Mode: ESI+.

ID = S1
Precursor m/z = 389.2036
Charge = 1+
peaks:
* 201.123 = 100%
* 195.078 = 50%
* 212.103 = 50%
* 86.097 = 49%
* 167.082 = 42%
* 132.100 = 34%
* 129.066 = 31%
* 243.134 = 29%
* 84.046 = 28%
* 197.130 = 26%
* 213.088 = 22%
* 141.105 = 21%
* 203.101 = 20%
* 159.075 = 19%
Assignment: Ion C16H29N4O7+, likely [M+H]+ of C16H28N4O7; structure open. (p = 0.97). RT = 61 s.
Chance of each structure for C16H28N4O7 [M+H]+: Glu-Gln-Leu, CC(C)CC(NC(=O)C(CCC(N)=O)NC(=O)C(N)CCC(=O)O)C(=O)O 8%; Glu-Gln-Ile, CCC(C)C(NC(=O)C(CCC(N)=O)NC(=O)C(N)CCC(=O)O)C(=O)O 3%; Gln-Glu-Ile, CCC(C)C(NC(=O)C(CCC(=O)O)NC(=O)C(N)CCC(N)=O)C(=O)O 3%; not listed 86%
Peak formulas, by exact mass: 86.097 = C5H12N+; 129.066 = C5H9N2O2+; 167.082 = C8H11N2O2+; 195.078 = C9H11N2O3+; 201.123 = C9H17N2O3+; 212.103 = C9H14N3O3+; 213.088 = C9H13N2O4+; 243.134 = C11H19N2O4+

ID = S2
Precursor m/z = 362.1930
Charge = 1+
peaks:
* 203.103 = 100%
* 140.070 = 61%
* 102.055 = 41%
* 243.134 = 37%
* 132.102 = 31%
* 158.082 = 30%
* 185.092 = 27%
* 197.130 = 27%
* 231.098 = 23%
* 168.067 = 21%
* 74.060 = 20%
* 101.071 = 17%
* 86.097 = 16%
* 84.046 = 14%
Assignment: Ion C15H28N3O7+, likely [M+H]+ of C15H27N3O7; structure open. (p = 0.95). RT = 78 s.
Chance of each structure for C15H27N3O7 [M+H]+: Thr-Glu-Leu, CC(C)CC(NC(=O)C(CCC(=O)O)NC(=O)C(N)C(C)O)C(=O)O 16%; Thr-Glu-Ile, CCC(C)C(NC(=O)C(CCC(=O)O)NC(=O)C(N)C(C)O)C(=O)O 14%; not listed 70%
Peak formulas, by exact mass: 74.060 = C3H8NO+; 86.097 = C5H12N+; 101.071 = C4H9N2O+; 102.055 = C4H8NO2+; 132.102 = C6H14NO2+; 140.070 = C7H10NO2+; 158.082 = C7H12NO3+; 168.067 = C11H8N2+•; 185.092 = C8H13N2O3+; 203.103 = C8H15N2O4+; 231.098 = C9H15N2O5+; 243.134 = C11H19N2O4+

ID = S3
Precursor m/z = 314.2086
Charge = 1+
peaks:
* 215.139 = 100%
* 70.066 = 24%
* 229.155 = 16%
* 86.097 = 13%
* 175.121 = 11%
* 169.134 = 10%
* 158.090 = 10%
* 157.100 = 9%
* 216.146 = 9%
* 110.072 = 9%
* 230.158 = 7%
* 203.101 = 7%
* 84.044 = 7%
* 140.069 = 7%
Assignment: Ion C15H28N3O4+, likely [M+H]+ of C15H27N3O4; structure open. (p = 0.96). RT = 86 s.
Chance of each structure for C15H27N3O4 [M+H]+: Val-Pro-Val, CC(C)C(N)C(=O)N1CCCC1C(=O)NC(C(=O)O)C(C)C 21%; Pro-Val-Val, CC(C)C(NC(=O)C(NC(=O)C1CCCN1)C(C)C)C(=O)O 6%; not listed 73%
Peak formulas, by exact mass: 70.066 = C4H8N+; 84.044 = C4H6NO+; 86.097 = C5H12N+; 169.134 = C9H17N2O+; 215.139 = C10H19N2O3+ (C5H9NO lost); 229.155 = C11H21N2O3+ (C4H7NO lost)

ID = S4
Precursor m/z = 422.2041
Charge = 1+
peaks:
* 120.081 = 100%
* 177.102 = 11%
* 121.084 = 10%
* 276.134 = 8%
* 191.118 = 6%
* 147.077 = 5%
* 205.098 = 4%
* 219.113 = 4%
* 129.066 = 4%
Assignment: Ion C19H28N5O6+, likely [M+H]+ of C19H27N5O6; structure open. (p = 0.98). RT = 91 s.
Peak formulas, by exact mass: 147.077 = C5H11N2O3+; 177.102 = C10H13N2O+; 191.118 = C11H15N2O+; 205.098 = C11H13N2O2+; 276.134 = C14H18N3O3+

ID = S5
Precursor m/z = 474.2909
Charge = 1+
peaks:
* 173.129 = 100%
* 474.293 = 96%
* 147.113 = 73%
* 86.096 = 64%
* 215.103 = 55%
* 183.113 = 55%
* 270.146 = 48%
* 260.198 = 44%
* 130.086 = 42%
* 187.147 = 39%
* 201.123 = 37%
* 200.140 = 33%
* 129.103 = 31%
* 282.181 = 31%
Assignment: Ion C21H40N5O7+, likely [M+H]+ of C21H39N5O7; structure open. (p = 0.93). RT = 97 s.
Peak formulas, by exact mass: 86.096 = C5H12N+; 130.086 = C6H12NO2+; 147.113 = C6H15N2O2+; 173.129 = C8H17N2O2+; 183.113 = C9H15N2O2+; 200.140 = C9H18N3O2+; 215.103 = C9H15N2O4+; 260.198 = C12H26N3O3+; 282.181 = C14H24N3O3+; 474.293 = C21H40N5O7+ (precursor)

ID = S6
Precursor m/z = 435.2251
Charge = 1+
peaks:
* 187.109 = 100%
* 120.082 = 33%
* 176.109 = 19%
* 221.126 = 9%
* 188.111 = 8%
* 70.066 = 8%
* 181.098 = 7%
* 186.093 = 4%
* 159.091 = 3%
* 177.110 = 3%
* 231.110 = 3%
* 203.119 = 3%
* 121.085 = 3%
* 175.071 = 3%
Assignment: Ion C21H31N4O6+, likely [M+H]+ of C21H30N4O6; structure open. (p = 0.98). RT = 106 s.
Chance of each structure for C21H30N4O6 [M+H]+: CC(NC(=O)C1CCCN1C(=O)C(NC(=O)C(N)Cc1ccccc1)C(C)O)C(=O)O (in silico) 21%; not listed 79%
Peak formulas, by exact mass: 181.098 = C9H13N2O2+; 187.109 = C8H15N2O3+

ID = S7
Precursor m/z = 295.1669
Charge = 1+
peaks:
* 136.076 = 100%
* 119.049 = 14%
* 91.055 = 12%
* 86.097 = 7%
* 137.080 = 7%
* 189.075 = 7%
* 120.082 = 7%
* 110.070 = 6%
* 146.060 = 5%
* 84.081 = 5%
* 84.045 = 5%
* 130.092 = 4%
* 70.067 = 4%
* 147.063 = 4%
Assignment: [M+H]+ of C15H22N2O4: H-Tyr-Leu-OH, CC(C)CC(NC(=O)C(N)Cc1ccc(O)cc1)C(=O)O, or an isomer much like it. (p = 0.91). RT = 108 s.
Chance of each structure for C15H22N2O4 [M+H]+: H-Tyr-Leu-OH, CC(C)CC(NC(=O)C(N)Cc1ccc(O)cc1)C(=O)O 39%; H-Tyr-Ile-OH, CCC(C)C(NC(=O)C(N)Cc1ccc(O)cc1)C(=O)O 9%; not listed 52%
Peak formulas, by exact mass: 84.045 = C4H6NO+; 84.081 = C5H10N+; 86.097 = C5H12N+; 91.055 = C7H7+; 119.049 = C8H7O+; 146.060 = C9H8NO+

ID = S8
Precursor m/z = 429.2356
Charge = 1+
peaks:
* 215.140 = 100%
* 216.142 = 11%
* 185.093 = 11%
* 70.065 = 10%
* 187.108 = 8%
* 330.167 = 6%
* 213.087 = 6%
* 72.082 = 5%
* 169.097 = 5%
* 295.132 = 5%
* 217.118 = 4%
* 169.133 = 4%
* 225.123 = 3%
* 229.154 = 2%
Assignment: Ion C19H33N4O7+, likely [M+H]+ of C19H32N4O7; structure open. Class: Polypeptides. (p = 1.00). RT = 109 s.
Chance of each structure for C19H32N4O7 [M+H]+: CC(C)C(N)C(=O)NC(CC(=O)O)C(=O)N1CCCC1C(=O)NC(C(=O)O)C(C)C (in silico) 16%; not listed 84%
Peak formulas, by exact mass: 70.065 = C4H8N+; 72.082 = C4H10N+; 169.097 = C8H13N2O2+; 185.093 = C8H13N2O3+; 187.108 = C8H15N2O3+; 213.087 = C9H13N2O4+; 215.140 = C10H19N2O3+; 217.118 = C9H17N2O4+; 330.167 = C14H24N3O6+ (C5H9NO lost)

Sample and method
Source: Mus musculus
MS platform: impact
Method: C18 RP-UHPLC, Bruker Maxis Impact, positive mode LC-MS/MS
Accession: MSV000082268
